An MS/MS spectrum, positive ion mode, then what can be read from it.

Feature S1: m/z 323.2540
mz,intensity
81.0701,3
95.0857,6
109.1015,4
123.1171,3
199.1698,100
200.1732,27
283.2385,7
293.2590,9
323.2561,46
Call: Not annotated. Elutes at 4.9 min.

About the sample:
Instrument: Q Exactive
Run type: blank
Data set: U19 T1000 Serum Untargeted Metabolomics
Keywords: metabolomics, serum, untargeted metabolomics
